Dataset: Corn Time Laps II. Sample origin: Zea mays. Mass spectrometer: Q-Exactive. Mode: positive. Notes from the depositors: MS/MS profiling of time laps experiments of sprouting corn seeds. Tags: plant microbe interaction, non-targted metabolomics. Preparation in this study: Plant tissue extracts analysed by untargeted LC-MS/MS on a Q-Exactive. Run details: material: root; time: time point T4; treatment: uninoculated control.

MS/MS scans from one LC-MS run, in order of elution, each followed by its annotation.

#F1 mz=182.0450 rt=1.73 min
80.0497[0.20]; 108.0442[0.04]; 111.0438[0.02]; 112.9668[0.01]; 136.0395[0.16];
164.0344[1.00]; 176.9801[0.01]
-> Ion C8H8NO4+, likely [M+H]+ of C8H7NO4; structure open. Confidence 1.00.
Assigned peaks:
m/z 80.0497 C5H6N+
m/z 108.0442 C6H6NO+ loss of C2H2O3
m/z 136.0395 C7H6NO2+ loss of CH2O2
m/z 164.0344 C8H6NO3+ loss of H2O
Chance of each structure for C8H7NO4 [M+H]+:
4-aminophthalic acid, Nc1ccc(C(=O)O)c(C(=O)O)c1 (0.15)
DIBOA, O=C1C(O)Oc2ccccc2N1O (0.14)
something else (0.71)

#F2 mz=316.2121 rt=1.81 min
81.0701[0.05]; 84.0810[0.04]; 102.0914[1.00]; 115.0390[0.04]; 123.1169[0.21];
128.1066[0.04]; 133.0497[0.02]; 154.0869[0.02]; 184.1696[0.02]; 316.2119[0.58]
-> Ion C16H30NO5+, likely [M+H]+ of C16H29NO5; structure open. Confidence 0.91.
Assigned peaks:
m/z 81.0701 C6H9+
m/z 102.0914 C5H12NO+
m/z 115.0390 C5H7O3+
m/z 123.1169 C9H15+
m/z 316.2119 C16H30NO5+ (precursor)
Chance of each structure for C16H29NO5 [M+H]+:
COC(=O)CCC(=O)OCCN1C(C)(C)CC(O)CC1(C)C (0.11)
CC1(C)CC(OC(=O)CCCC(=O)O)CC(C)(C)N1CCO (in silico) (0.03)
COC(=O)CCC(=O)OC1CC(C)(C)N(CCO)C(C)(C)C1 (in silico) (0.03)
something else (0.83)

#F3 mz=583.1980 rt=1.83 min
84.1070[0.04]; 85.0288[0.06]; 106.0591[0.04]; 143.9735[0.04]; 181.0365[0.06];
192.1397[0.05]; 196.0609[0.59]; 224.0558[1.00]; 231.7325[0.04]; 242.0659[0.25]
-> Ion C22H35N2O16+, likely [M+NH4]+ of C22H31NO16; structure open. Confidence 0.98.
Assigned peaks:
m/z 85.0288 C4H5O2+
m/z 196.0609 C9H10NO4+
m/z 224.0558 C10H10NO5+
m/z 242.0659 C10H12NO6+

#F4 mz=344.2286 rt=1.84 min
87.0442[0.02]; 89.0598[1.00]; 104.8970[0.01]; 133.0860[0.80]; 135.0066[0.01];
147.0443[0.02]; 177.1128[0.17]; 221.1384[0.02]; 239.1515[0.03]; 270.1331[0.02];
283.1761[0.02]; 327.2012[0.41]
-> Best structure, with high confidence: heptaethylene glycol, OCCOCCOCCOCCOCCOCCOCCO (C14H30O8, [M+NH4]+). Class: Organooxygen compounds. Confidence 0.96.
Assigned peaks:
m/z 89.0598 C4H9O2+ from *CCOCCO
m/z 133.0860 C6H13O3+ from *CCOCCOCCO
m/z 177.1128 C8H17O4+ from *CCOCCOCCOCCO
m/z 327.2012 C14H31O8+ loss of NH3
Chance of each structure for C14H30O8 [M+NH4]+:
heptaethylene glycol, OCCOCCOCCOCCOCCOCCOCCO (0.96)
something else (0.04)

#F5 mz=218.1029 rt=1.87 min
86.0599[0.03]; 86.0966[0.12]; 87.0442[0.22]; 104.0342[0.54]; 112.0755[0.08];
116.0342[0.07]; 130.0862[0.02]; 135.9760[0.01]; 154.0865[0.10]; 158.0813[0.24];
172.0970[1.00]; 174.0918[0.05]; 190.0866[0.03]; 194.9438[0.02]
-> Ion C9H16NO5+, likely [M+H]+ of C9H15NO5; structure open. Confidence 1.00.
Assigned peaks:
m/z 86.0966 C5H12N+
m/z 87.0442 C4H7O2+
m/z 104.0342 C3H6NO3+
m/z 112.0755 C6H10NO+
m/z 116.0342 C4H6NO3+
m/z 154.0865 C8H12NO2+ loss of CH2O2 + H2O
m/z 158.0813 C7H12NO3+ loss of C2H4O2
m/z 172.0970 C8H14NO3+ loss of CH2O2
Chance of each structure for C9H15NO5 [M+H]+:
2-[(2-carboxyacetyl)amino]-3-methylpentanoic acid, CCC(C)C(NC(=O)CC(=O)O)C(=O)O (in silico) (0.12)
2-[(2-carboxyacetyl)amino]-4-methylpentanoic acid, CC(C)CC(NC(=O)CC(=O)O)C(=O)O (in silico) (0.03)
something else (0.85)

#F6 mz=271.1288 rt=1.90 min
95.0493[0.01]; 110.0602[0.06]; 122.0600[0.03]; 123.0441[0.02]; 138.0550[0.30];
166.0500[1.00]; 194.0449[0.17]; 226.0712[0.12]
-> Tentative composition C12H19N2O5+. Confidence 0.52.
Assigned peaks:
m/z 110.0602 C6H8NO+
m/z 138.0550 C7H8NO2+
m/z 166.0500 C8H8NO3+
m/z 194.0449 C9H8NO4+ loss of C3H11NO
m/z 226.0712 C10H12NO5+ loss of C2H7N
Chance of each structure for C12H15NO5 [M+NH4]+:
CCOC1Oc2cc(OC)ccc2N(OC)C1=O (in silico) (0.11)
something else (0.89)

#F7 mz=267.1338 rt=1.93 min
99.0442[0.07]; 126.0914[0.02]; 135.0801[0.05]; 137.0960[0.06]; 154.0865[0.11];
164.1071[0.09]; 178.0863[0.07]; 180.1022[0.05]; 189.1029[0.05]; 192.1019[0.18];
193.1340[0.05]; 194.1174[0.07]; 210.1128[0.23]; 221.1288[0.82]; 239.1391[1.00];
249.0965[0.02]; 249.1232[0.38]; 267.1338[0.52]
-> The ion is C13H19N2O4+. Confidence 0.99.
Assigned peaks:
m/z 99.0442 C5H7O2+
m/z 135.0801 C9H11O+
m/z 137.0960 C9H13O+
m/z 154.0865 C8H12NO2+
m/z 164.1071 C10H14NO+
m/z 178.0863 C10H12NO2+ loss of C3H7NO2
m/z 180.1022 C10H14NO2+ loss of C3H5NO2
m/z 189.1029 C11H13N2O+ loss of C2H6O3
m/z 192.1019 C11H14NO2+ loss of C2H5NO2
m/z 193.1340 C11H17N2O+ loss of C2H2O3
m/z 194.1174 C11H16NO2+ loss of C2H3NO2
m/z 210.1128 C11H16NO3+ loss of C2H3NO
m/z 221.1288 C12H17N2O2+ loss of CH2O2
m/z 239.1391 C12H19N2O3+ loss of CO
m/z 249.1232 C13H17N2O3+ loss of H2O
m/z 267.1338 C13H19N2O4+ (precursor)

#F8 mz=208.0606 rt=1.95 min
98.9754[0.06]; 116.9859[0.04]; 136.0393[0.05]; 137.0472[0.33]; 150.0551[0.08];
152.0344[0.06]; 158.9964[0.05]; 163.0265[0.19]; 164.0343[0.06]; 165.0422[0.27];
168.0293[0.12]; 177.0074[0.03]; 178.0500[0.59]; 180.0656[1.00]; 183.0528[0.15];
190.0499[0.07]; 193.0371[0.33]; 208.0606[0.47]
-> The ion is C10H10NO4+. Confidence 1.00.
Assigned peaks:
m/z 136.0393 C7H6NO2+ loss of C3H4O2
m/z 137.0472 C7H7NO2+•
m/z 150.0551 C8H8NO2+ loss of C2H2O2
m/z 152.0344 C7H6NO3+ loss of C3H4O
m/z 163.0265 C8H5NO3+•
m/z 164.0343 C8H6NO3+ loss of C2H4O
m/z 165.0422 C8H7NO3+•
m/z 168.0293 C7H6NO4+ loss of C3H4
m/z 178.0500 C9H8NO3+ loss of CH2O
m/z 180.0656 C9H10NO3+ loss of CO
m/z 183.0528 C8H9NO4+•
m/z 190.0499 C10H8NO3+ loss of H2O
m/z 193.0371 C9H7NO4+•
m/z 208.0606 C10H10NO4+ (precursor)

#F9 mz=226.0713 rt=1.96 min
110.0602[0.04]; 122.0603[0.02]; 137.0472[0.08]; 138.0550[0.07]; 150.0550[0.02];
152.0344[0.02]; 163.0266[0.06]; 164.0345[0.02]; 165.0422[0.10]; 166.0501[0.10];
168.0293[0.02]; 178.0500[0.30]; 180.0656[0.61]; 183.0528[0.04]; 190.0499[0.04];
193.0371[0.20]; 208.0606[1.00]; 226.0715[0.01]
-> The ion is C10H12NO5+. Confidence 1.00.
Assigned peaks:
m/z 110.0602 C6H8NO+
m/z 138.0550 C7H8NO2+ loss of C3H4O3
m/z 165.0422 C8H7NO3+•
m/z 166.0501 C8H8NO3+ loss of C2H4O2
m/z 178.0500 C9H8NO3+ loss of CH4O2
m/z 180.0656 C9H10NO3+ loss of CH2O2
m/z 193.0371 C9H7NO4+•
m/z 208.0606 C10H10NO4+ loss of H2O
m/z 226.0715 C10H12NO5+ (precursor)

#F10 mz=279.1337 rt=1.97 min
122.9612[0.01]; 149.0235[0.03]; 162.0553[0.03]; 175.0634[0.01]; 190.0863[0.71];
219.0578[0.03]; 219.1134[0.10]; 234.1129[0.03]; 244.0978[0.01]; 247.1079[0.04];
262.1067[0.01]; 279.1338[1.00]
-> Tentative composition C14H19N2O4+. Possibly formed in the source. Confidence 0.76.
Assigned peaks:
m/z 149.0235 C8H5O3+
m/z 162.0553 C9H8NO2+
m/z 190.0863 C11H12NO2+ loss of C3H7NO2
m/z 219.1134 C12H15N2O2+ loss of C2H4O2
m/z 247.1079 C13H15N2O3+ loss of CH4O
m/z 279.1338 C14H19N2O4+ (precursor)

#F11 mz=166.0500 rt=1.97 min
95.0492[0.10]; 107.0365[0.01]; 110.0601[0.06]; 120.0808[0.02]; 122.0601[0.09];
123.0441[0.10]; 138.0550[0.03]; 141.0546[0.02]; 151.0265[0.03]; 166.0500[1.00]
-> Level 3: C8H7NO3 | [M+H]+ | Coixol or isomer | COc1ccc2[nH]c(=O)oc2c1.
Assigned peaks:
m/z 95.0492 C6H7O+ loss of C2HNO2
m/z 110.0601 C6H8NO+ loss of C2O2
m/z 122.0601 C7H8NO+ loss of CO2
m/z 123.0441 C7H7O2+ loss of HNCO
m/z 138.0550 C7H8NO2+ loss of CO
m/z 151.0265 C7H5NO3+•
m/z 166.0500 C8H8NO3+ (precursor)

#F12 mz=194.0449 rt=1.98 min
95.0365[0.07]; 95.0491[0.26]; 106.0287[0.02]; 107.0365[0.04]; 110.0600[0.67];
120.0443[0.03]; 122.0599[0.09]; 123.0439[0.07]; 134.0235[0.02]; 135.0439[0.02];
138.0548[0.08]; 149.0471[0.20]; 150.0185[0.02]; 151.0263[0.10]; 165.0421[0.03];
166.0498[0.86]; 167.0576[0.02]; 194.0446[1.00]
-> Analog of Coixol (COc1ccc2[nH]c(=O)oc2c1); mass difference +27.9949, +CO. Likely C9H7NO4, observed as [M+H]+. The link is tentative.
Assigned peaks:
m/z 95.0491 C6H7O+ loss of C3HNO3
m/z 106.0287 C6H4NO+ loss of C3H4O3
m/z 110.0600 C6H8NO+ loss of C3O3
m/z 122.0599 C7H8NO+ loss of C2O3
m/z 123.0439 C7H7O2+ loss of C2HNO2
m/z 134.0235 C7H4NO2+ loss of C2H4O2
m/z 138.0548 C7H8NO2+ loss of C2O2
m/z 151.0263 C7H5NO3+•
m/z 166.0498 C8H8NO3+ loss of CO
m/z 194.0446 C9H8NO4+ (precursor)
